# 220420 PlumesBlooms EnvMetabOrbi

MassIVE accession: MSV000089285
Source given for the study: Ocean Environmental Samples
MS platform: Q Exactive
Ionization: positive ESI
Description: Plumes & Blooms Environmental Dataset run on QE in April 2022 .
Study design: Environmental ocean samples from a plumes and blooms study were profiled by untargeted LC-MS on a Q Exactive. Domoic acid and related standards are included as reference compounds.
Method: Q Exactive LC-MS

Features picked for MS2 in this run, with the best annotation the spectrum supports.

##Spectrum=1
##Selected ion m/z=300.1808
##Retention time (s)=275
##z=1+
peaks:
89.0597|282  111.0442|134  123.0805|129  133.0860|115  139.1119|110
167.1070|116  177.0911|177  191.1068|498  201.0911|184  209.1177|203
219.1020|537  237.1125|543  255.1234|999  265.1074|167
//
C15H26NO5+; most likely C15H22O5 as [M+NH4]+. No structure assigned. (p = 0.94).
Fragment ions: 255.1234 C13H19O5+ loss of C2H7N; 237.1125 C13H17O4+ loss of C2H9NO; 219.1020 C13H15O3+ loss of C2H11NO2; 209.1177 C12H17O3+ loss of C3H9NO2; 201.0911 C13H13O2+ loss of C2H13NO3; 191.1068 C12H15O2+; 167.1070 C10H15O2+; 139.1119 C9H15O+; 133.0860 C6H13O3+; 111.0442 C6H7O2+; 89.0597 C4H9O2+

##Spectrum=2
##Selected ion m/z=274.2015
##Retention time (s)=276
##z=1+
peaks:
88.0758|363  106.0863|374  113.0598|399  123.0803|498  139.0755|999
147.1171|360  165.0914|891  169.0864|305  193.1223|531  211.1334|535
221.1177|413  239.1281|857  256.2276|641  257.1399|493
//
The ion is C14H28NO4+. (p = 0.97).
Fragment ions: 211.1334 C12H19O3+ loss of C2H9NO; 193.1223 C12H17O2+ loss of C2H11NO2; 147.1171 C11H15+; 139.0755 C8H11O2+; 113.0598 C6H9O2+

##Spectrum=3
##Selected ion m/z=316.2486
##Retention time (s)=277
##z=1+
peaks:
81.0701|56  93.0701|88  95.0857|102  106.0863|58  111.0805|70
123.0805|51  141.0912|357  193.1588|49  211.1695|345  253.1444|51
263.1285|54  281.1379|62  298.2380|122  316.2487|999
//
The ion is C17H34NO4+. (p = 0.97).
Fragment ions: 316.2487 precursor; 298.2380 C17H32NO3+ loss of H2O; 211.1695 C13H23O2+; 141.0912 C8H13O2+; 111.0805 C7H11O+; 106.0863 C4H12NO2+; 95.0857 C7H11+; 93.0701 C7H9+; 81.0701 C6H9+

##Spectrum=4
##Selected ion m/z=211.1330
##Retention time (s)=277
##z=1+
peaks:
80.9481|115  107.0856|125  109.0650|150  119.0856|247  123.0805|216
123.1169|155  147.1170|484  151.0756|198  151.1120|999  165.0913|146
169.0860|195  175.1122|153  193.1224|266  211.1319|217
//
The ion is C12H19O3+. (p = 1.00).
Fragment ions: 211.1319 precursor; 193.1224 C12H17O2+ loss of H2O; 175.1122 C12H15O+ loss of 2 H2O; 169.0860 C9H13O3+ loss of C3H6; 165.0913 C10H13O2+ loss of C2H6O; 151.1120 C10H15O+ loss of C2H4O2; 151.0756 C9H11O2+ loss of C3H8O; 147.1170 C11H15+ loss of CH2O2 + H2O; 123.1169 C9H15+ loss of C3H4O3; 119.0856 C9H11+ loss of C3H8O3; 109.0650 C7H9O+; 107.0856 C8H11+

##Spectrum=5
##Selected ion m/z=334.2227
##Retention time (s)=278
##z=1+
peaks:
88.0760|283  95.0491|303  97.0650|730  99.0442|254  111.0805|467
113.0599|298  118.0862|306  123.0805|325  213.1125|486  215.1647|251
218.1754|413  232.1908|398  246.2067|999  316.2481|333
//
The ion is C16H32NO6+. (p = 0.95).
Fragment ions: 246.2067 C13H28NO3+ loss of C3H4O3; 232.1908 C12H26NO3+; 218.1754 C11H24NO3+; 215.1647 C12H23O3+; 113.0599 C6H9O2+; 111.0805 C7H11O+; 99.0442 C5H7O2+; 97.0650 C6H9O+; 95.0491 C6H7O+
